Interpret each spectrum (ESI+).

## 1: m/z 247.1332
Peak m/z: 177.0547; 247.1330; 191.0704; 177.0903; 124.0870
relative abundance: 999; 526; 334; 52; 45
Composition C15H19O3+; not identified further. tR 251 s.
Peak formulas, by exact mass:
  247.1330 C15H19O3+ (precursor)
  191.0704 C11H11O3+ loss of C4H8
  177.0903 C11H13O2+ loss of C4H6O
  177.0547 C10H9O3+ loss of C5H10

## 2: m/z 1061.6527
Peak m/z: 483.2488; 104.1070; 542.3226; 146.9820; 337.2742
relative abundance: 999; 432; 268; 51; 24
Composition C52H100N2NaO14P2+; not identified further. Class: Glycerophospholipids. tR 416 s.
Peak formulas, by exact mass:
  146.9820 C2H5NaO4P+
  104.1070 C5H14NO+

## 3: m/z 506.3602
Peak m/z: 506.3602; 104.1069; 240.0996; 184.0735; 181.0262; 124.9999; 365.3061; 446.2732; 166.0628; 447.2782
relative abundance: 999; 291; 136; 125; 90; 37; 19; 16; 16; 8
[M+H]+ of LPC O-18:2, C26H52NO6P. tR 504 s.
Peak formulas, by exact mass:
  506.3602 C26H53NO6P+ (precursor)
  365.3061 C23H41O3+
  240.0996 C8H19NO5P+
  184.0735 C5H15NO4P+
  181.0262 C5H10O5P+
  166.0628 C5H13NO3P+
  124.9999 C2H6O4P+
  104.1069 C5H14NO+

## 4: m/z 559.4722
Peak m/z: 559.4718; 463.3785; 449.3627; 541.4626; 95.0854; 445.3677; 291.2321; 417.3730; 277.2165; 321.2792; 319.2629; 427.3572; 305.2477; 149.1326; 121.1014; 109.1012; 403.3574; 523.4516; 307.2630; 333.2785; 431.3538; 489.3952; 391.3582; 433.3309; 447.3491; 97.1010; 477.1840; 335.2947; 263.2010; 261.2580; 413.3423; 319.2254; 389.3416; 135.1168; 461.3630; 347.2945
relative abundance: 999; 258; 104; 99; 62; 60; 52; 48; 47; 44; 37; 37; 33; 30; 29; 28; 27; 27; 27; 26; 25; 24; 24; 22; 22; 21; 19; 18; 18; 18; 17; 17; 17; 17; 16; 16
Composition C36H63O4+; not identified further. tR 505 s.
Peak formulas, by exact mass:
  559.4718 C36H63O4+ (precursor)
  541.4626 C36H61O3+ loss of H2O
  523.4516 C36H59O2+ loss of 2 H2O
  489.3952 C31H53O4+ loss of C5H10
  463.3785 C29H51O4+ loss of C7H12
  461.3630 C29H49O4+ loss of C7H14
  449.3627 C28H49O4+
  445.3677 C29H49O3+
  433.3309 C27H45O4+
  431.3538 C28H47O3+
  427.3572 C29H47O2+
  417.3730 C28H49O2+
  413.3423 C28H45O2+
  403.3574 C27H47O2+
  391.3582 C26H47O2+
  389.3416 C26H45O2+
  347.2945 C23H39O2+
  335.2947 C22H39O2+
  333.2785 C22H37O2+
  321.2792 C21H37O2+
  319.2629 C21H35O2+
  307.2630 C20H35O2+
  305.2477 C20H33O2+
  291.2321 C19H31O2+
  277.2165 C18H29O2+
  263.2010 C17H27O2+
  261.2580 C19H33+
  149.1326 C11H17+
  135.1168 C10H15+
  121.1014 C9H13+
  109.1012 C8H13+
  97.1010 C7H13+
  95.0854 C7H11+

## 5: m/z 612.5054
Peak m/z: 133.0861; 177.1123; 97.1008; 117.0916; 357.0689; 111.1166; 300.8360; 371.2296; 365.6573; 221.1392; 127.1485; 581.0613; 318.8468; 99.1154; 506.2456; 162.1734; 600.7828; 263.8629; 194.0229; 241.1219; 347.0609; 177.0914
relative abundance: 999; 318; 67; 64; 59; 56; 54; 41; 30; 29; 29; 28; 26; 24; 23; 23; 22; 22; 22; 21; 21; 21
Likely formula C32H66O9 ([M+NH4]+, ion C32H70NO9+). Class: Organooxygen compounds. tR 624 s.
Peak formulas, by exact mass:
  117.0916 C6H13O2+
  111.1166 C8H15+
  97.1008 C7H13+
Chance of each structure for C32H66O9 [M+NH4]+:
  CCCCCCCCCCCCCCCCOCCOCCOCCOCCOCCOCCOCCOCCO 0.50
  not listed 0.50

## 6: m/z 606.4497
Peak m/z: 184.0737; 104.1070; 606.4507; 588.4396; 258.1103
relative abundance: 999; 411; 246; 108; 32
Level 3: LPC 24:1 | C32H64NO7P | [M+H]+. Double-bond position and branching are not determined. tR 803 s.
Peak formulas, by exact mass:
  606.4507 C32H65NO7P+ (precursor)
  588.4396 C32H63NO6P+ loss of H2O
  184.0737 C5H15NO4P+
  104.1070 C5H14NO+

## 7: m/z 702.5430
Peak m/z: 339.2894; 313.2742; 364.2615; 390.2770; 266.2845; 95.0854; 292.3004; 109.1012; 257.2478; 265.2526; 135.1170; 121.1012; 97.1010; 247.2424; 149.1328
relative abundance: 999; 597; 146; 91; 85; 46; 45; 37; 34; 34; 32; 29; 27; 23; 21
Composition C39H77NO7P+; not identified further. Class: Glycerophospholipids. tR 1303 s.
Peak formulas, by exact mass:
  390.2770 C20H41NO4P+
  364.2615 C18H39NO4P+
  339.2894 C21H39O3+
  313.2742 C19H37O3+
  292.3004 C20H38N+
  266.2845 C18H36N+
  95.0854 C7H11+

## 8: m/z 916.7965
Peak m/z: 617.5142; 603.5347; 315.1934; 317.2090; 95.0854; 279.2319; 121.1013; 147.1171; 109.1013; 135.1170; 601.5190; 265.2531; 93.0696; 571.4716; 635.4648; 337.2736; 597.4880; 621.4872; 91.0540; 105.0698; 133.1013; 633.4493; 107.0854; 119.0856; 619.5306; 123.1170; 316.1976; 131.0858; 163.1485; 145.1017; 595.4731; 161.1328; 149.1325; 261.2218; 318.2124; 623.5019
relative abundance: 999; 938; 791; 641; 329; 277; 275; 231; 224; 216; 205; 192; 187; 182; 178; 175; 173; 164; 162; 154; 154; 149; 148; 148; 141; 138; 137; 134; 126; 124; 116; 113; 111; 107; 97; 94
Composition C57H106NO7+; not identified further. Class: Glycerolipids. tR 1545 s.
Peak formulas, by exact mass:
  619.5306 C39H71O5+
  617.5142 C39H69O5+
  603.5347 C39H71O4+
  601.5190 C39H69O4+
  571.4716 C37H63O4+
  337.2736 C21H37O3+
  279.2319 C18H31O2+
  265.2531 C18H33O+
  261.2218 C18H29O+
  163.1485 C12H19+
  161.1328 C12H17+
  149.1325 C11H17+
  147.1171 C11H15+
  145.1017 C11H13+
  135.1170 C10H15+
  133.1013 C10H13+
  131.0858 C10H11+
  123.1170 C9H15+
  121.1013 C9H13+
  119.0856 C9H11+
  109.1013 C8H13+
  107.0854 C8H11+
  105.0698 C8H9+
  95.0854 C7H11+
  93.0696 C7H9+
  91.0540 C7H7+

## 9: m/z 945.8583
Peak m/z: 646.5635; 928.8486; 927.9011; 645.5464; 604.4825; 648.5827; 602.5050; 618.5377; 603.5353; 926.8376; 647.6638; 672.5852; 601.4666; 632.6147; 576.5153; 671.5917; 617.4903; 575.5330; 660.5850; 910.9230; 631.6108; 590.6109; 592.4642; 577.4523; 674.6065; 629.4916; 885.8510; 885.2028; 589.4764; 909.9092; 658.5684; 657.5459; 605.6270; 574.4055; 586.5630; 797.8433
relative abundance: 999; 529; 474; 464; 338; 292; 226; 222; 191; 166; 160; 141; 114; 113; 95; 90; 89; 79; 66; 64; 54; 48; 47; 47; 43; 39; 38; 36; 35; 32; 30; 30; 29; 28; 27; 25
Composition C59H113N2O6+; not identified further. Another ion of the same compound would help confirm this. tR 1713 s.
Peak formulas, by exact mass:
  926.8376 C59H110N2O5+•
  674.6065 C43H80NO4+
  671.5917 C39H79N2O6+
  648.5827 C40H76N2O4+•
  646.5635 C40H74N2O4+•
  645.5464 C41H73O5+
  604.4825 C36H64N2O5+•
  603.5353 C39H71O4+

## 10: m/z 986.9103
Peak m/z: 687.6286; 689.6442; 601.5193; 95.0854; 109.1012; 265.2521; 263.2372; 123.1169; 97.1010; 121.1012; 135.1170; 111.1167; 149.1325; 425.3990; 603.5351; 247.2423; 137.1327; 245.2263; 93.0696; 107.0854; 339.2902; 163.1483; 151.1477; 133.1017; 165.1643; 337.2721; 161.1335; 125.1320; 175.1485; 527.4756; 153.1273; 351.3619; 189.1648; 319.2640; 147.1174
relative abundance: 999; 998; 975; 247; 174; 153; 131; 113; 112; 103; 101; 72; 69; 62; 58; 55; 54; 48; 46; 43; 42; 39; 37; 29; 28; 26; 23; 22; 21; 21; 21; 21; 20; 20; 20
[M+NH4]+ of TG 60:3, C63H116O6 (rule-based lipid annotation). Sum composition; the individual chains are not resolved. tR 1759 s.
Peak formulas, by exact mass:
  689.6442 C45H85O4+
  687.6286 C45H83O4+
  603.5351 C39H71O4+
  601.5193 C39H69O4+
  425.3990 C27H53O3+
  339.2902 C21H39O3+
  265.2521 C18H33O+
  263.2372 C18H31O+
  247.2423 C18H31+
  245.2263 C18H29+
  149.1325 C11H17+
  137.1327 C10H17+
  135.1170 C10H15+
  123.1169 C9H15+
  121.1012 C9H13+
  111.1167 C8H15+
  109.1012 C8H13+
  107.0854 C8H11+
  97.1010 C7H13+
  95.0854 C7H11+
  93.0696 C7H9+

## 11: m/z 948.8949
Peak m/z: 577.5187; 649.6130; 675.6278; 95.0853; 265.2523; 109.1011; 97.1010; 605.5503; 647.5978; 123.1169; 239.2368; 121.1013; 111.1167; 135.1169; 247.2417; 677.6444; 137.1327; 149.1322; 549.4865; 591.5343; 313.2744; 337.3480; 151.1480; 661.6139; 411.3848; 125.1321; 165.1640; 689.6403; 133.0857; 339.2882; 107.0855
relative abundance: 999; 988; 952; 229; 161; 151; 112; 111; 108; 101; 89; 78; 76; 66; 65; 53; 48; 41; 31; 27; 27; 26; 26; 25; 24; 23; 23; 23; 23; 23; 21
Level 3: TG 57:1 | C60H114O6 | [M+NH4]+. Sum composition; the individual chains are not resolved. tR 1775 s.
Peak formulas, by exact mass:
  677.6444 C44H85O4+
  675.6278 C44H83O4+
  649.6130 C42H81O4+
  647.5978 C42H79O4+
  605.5503 C39H73O4+
  577.5187 C37H69O4+
  265.2523 C18H33O+
  247.2417 C18H31+
  239.2368 C16H31O+
  149.1322 C11H17+
  137.1327 C10H17+
  135.1169 C10H15+
  123.1169 C9H15+
  121.1013 C9H13+
  111.1167 C8H15+
  109.1011 C8H13+
  97.1010 C7H13+
  95.0853 C7H11+

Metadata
Source: Homo sapiens
Mass spectrometer: LTQ Velos ETD
Study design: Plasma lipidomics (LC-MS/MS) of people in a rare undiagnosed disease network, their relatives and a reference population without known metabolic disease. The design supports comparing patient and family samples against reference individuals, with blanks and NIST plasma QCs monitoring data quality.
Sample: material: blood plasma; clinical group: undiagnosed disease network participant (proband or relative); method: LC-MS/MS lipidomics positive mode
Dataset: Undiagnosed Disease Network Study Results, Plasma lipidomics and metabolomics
